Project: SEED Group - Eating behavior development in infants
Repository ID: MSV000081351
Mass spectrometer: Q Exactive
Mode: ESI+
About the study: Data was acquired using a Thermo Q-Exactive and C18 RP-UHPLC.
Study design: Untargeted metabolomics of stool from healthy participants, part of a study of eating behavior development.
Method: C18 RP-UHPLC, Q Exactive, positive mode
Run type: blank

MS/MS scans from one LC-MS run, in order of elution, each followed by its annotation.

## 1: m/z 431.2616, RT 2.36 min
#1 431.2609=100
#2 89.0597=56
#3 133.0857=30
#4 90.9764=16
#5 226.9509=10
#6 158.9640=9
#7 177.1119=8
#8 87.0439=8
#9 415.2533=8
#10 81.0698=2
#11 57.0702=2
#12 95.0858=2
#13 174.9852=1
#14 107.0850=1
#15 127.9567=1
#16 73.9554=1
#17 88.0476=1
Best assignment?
Ion C20H40NaO8+, likely [M+Na]+ of C20H40O8; structure open. Class: Fatty Acyls. This ion alone may not settle the call. Confidence 0.93.
Peak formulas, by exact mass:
87.0439 C4H7O2+
89.0597 C4H9O2+
133.0857 C6H13O3+
177.1119 C8H17O4+
431.2609 C20H40NaO8+ (precursor)

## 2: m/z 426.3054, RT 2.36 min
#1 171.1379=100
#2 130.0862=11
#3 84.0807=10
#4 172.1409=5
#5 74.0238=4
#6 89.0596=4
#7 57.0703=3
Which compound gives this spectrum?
Ion C20H44NO8+, likely [M+NH4]+ of C20H40O8; structure open. Class: Fatty Acyls. Confidence 0.97.
Candidates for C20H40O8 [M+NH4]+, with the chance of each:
CCCCCCCC(=O)OCCOCCOCCOCCOCCOCCO (0.39)
CCCCC(CC)C(=O)OCCOCCOCCOCCOCCOCCO (0.17)
something else (0.44)
Peak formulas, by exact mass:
171.1379 C10H19O2+

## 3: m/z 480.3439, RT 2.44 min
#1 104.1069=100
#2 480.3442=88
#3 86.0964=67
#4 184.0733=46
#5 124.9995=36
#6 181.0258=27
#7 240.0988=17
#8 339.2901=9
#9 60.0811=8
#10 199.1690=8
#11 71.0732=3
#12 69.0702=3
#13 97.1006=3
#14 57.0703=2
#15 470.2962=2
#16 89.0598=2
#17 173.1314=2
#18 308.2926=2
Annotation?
Ion C24H51NO6P+, likely [M+H]+ of C24H50NO6P; structure open. Class: Glycerophospholipids. Confidence 0.96.
Peak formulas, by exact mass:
60.0811 C3H10N+
86.0964 C5H12N+
104.1069 C5H14NO+
124.9995 C2H6O4P+
181.0258 C5H10O5P+
184.0733 C5H15NO4P+
199.1690 C12H23O2+
240.0988 C8H19NO5P+
339.2901 C21H39O3+
480.3442 C24H51NO6P+ (precursor)

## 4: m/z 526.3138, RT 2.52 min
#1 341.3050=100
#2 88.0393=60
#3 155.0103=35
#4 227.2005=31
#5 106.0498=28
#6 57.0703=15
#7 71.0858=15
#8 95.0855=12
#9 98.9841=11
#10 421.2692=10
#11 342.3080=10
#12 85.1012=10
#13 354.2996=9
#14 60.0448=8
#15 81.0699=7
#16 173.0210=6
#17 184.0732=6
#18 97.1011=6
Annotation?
Lipid LPS 18:0 (C24H48NO9P, [M+H]+); chains and positions are not fixed. Confidence 0.93.
Peak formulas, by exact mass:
57.0703 C4H9+
60.0448 C2H6NO+
71.0858 C5H11+
81.0699 C6H9+
85.1012 C6H13+
88.0393 C3H6NO2+
95.0855 C7H11+
97.1011 C7H13+
98.9841 H4O4P+
106.0498 C3H8NO3+
155.0103 C3H8O5P+
173.0210 C3H10O6P+
184.0732 C5H15NO4P+
227.2005 C14H27O2+
341.3050 C21H41O3+
354.2996 C21H40NO3+
421.2692 C21H42O6P+

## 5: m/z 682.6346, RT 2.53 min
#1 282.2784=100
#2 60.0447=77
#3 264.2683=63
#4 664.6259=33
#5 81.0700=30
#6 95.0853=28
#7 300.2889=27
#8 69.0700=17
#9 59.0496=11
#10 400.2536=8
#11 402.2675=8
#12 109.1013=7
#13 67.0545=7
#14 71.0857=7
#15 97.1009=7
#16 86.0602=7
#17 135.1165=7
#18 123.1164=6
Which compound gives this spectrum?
Ion formula C42H84NO5+; adduct and structure open. Class: Sphingolipids. Confidence 0.98.
Peak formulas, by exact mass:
59.0496 C3H7O+
60.0447 C2H6NO+
67.0545 C5H7+
69.0700 C5H9+
71.0857 C5H11+
81.0700 C6H9+
86.0602 C4H8NO+
95.0853 C7H11+
97.1009 C7H13+
109.1013 C8H13+
123.1164 C9H15+
135.1165 C10H15+
264.2683 C18H34N+
282.2784 C18H36NO+
300.2889 C18H38NO2+
664.6259 C42H82NO4+

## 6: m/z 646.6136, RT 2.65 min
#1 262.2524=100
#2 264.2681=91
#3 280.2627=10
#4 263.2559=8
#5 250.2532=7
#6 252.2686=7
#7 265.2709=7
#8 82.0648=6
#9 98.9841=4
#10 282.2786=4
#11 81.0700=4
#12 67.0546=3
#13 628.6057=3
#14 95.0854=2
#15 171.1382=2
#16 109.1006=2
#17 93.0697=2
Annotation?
[M+H]+ of Cer 42:3;O2, C42H79NO3 (rule-based lipid annotation).
Peak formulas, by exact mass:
82.0648 C5H8N+
250.2532 C17H32N+
252.2686 C17H34N+
262.2524 C18H32N+
264.2681 C18H34N+
280.2627 C18H34NO+

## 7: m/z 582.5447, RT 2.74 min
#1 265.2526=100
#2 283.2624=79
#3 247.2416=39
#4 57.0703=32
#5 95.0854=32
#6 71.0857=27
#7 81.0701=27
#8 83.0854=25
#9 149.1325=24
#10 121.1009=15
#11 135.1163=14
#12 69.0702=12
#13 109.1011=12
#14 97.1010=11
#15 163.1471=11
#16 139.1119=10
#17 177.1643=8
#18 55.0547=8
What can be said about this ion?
Ion formula C36H72NO4+; adduct and structure open. Class: Fatty Acyls. Confidence 0.99.
Peak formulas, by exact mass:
55.0547 C4H7+
57.0703 C4H9+
69.0702 C5H9+
71.0857 C5H11+
81.0701 C6H9+
83.0854 C6H11+
95.0854 C7H11+
97.1010 C7H13+
109.1011 C8H13+
121.1009 C9H13+
135.1163 C10H15+
139.1119 C9H15O+
149.1325 C11H17+
163.1471 C12H19+
177.1643 C13H21+
247.2416 C18H31+
265.2526 C18H33O+
283.2624 C18H35O2+

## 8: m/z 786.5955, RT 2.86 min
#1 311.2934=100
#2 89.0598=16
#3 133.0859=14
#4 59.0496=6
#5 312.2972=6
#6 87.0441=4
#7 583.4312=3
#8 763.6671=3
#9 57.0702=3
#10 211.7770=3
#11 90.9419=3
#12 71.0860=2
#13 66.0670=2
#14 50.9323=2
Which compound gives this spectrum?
Ion C40H84NO13+, likely [M+NH4]+ of C40H80O13; structure open. Class: Fatty Acyls. Confidence 0.94.
Candidates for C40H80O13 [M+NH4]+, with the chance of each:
CCCCCCCCCCCCCCCCCC(=O)OCCOCCOCCOCCOCCOCCOCCOCCOCCOCCOCCO (0.54)
something else (0.46)
Peak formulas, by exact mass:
59.0496 C3H7O+
89.0598 C4H9O2+
133.0859 C6H13O3+
311.2934 C20H39O2+

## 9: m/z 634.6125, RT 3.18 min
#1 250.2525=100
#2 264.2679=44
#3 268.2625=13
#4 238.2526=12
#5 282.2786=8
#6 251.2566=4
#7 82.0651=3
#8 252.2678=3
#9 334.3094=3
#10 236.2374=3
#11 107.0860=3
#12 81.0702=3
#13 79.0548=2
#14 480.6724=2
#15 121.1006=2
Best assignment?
ceramide; Cer 41:2;O2; C41H79NO3; [M+H]+.
Peak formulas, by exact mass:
238.2526 C16H32N+
250.2525 C17H32N+
264.2679 C18H34N+
268.2625 C17H34NO+
282.2786 C18H36NO+

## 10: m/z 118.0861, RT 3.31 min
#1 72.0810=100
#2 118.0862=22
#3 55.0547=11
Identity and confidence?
Ion formula C5H12NO2+; adduct and structure open. Class: Carboxylic acids and derivatives. Confidence 1.00.
Peak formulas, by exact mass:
55.0547 C4H7+
72.0810 C4H10N+
118.0862 C5H12NO2+ (precursor)

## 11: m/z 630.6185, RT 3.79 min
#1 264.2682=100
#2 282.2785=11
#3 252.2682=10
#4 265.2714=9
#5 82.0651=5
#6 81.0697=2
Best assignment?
Head-group and chain ions give ceramide: Cer 18:1;O2/24:1, C42H81NO3, [M+H-H2O]+.
Peak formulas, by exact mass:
82.0651 C5H8N+
252.2682 C17H34N+
264.2682 C18H34N+
282.2785 C18H36NO+

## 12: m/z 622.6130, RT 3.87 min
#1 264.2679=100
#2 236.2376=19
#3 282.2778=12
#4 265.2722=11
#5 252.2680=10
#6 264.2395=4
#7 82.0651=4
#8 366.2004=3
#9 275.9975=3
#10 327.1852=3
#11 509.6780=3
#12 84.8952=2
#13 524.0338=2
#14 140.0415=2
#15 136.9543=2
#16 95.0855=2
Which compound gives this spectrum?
Cer 18:1;O2/22:0, C40H79NO3, [M+H]+; ceramide by its class-specific fragments. Double-bond positions are not determined.
Peak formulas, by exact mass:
82.0651 C5H8N+
236.2376 C16H30N+
252.2680 C17H34N+
264.2679 C18H34N+
282.2778 C18H36NO+

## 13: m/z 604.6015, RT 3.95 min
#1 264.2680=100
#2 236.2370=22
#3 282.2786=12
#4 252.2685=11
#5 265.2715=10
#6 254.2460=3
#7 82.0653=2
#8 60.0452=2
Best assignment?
ceramide; Cer 18:1;O2/22:0; C40H79NO3; [M+H-H2O]+.
Peak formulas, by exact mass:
236.2370 C16H30N+
252.2685 C17H34N+
264.2680 C18H34N+
282.2786 C18H36NO+

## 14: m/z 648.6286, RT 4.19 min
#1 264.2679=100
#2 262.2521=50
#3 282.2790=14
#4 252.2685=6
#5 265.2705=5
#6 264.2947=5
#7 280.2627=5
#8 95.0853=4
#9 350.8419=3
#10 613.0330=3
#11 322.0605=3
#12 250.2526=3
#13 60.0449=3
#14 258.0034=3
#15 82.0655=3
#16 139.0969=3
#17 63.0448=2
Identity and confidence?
Cer 42:2;O2, C42H81NO3, [M+H]+; ceramide by its class-specific fragments.
Peak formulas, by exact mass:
252.2685 C17H34N+
262.2521 C18H32N+
264.2679 C18H34N+
280.2627 C18H34NO+
282.2790 C18H36NO+

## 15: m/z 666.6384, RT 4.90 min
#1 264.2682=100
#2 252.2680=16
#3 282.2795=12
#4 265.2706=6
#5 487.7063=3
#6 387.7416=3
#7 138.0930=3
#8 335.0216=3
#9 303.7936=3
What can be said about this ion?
Ion C42H84NO4+, likely [M+H]+ of C42H83NO4; structure open. Class: Sphingolipids. Confidence 0.98.
Peak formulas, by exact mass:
252.2680 C17H34N+
264.2682 C18H34N+
282.2795 C18H36NO+

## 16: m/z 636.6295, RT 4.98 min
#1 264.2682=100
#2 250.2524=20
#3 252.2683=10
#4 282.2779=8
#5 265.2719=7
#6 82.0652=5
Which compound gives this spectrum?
Head-group and chain ions give ceramide: Cer 18:1;O2/23:0, C41H81NO3, [M+H]+.
Peak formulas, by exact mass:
82.0652 C5H8N+
250.2524 C17H32N+
252.2683 C17H34N+
264.2682 C18H34N+
282.2779 C18H36NO+

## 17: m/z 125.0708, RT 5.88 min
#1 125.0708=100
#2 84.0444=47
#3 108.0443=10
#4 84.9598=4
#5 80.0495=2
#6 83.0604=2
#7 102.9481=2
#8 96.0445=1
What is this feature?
Ion formula C6H9N2O+; adduct and structure open. Confidence 1.00.
Peak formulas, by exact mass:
80.0495 C5H6N+
83.0604 C4H7N2+
84.0444 C4H6NO+
108.0443 C6H6NO+
125.0708 C6H9N2O+ (precursor)

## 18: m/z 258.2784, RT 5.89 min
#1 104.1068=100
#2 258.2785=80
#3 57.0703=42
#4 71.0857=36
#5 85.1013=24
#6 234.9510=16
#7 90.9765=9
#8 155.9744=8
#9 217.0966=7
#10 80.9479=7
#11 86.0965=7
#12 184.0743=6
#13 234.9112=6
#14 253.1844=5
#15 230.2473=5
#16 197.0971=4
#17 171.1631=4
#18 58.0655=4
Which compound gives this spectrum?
Ion formula C16H36NO+; adduct and structure open. Confidence 0.97.
Peak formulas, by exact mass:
57.0703 C4H9+
58.0655 C3H8N+
71.0857 C5H11+
85.1013 C6H13+
86.0965 C5H12N+
104.1068 C5H14NO+
230.2473 C14H32NO+
258.2785 C16H36NO+ (precursor)

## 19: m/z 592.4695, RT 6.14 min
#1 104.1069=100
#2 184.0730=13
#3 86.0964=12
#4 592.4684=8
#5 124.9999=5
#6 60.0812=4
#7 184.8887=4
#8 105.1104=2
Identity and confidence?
Lipid LPC O-24:1 (C32H66NO6P, [M+H]+); chains and positions are not fixed. Confidence 0.95.
Peak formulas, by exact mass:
60.0812 C3H10N+
86.0964 C5H12N+
104.1069 C5H14NO+
124.9999 C2H6O4P+
184.0730 C5H15NO4P+
592.4684 C32H67NO6P+ (precursor)
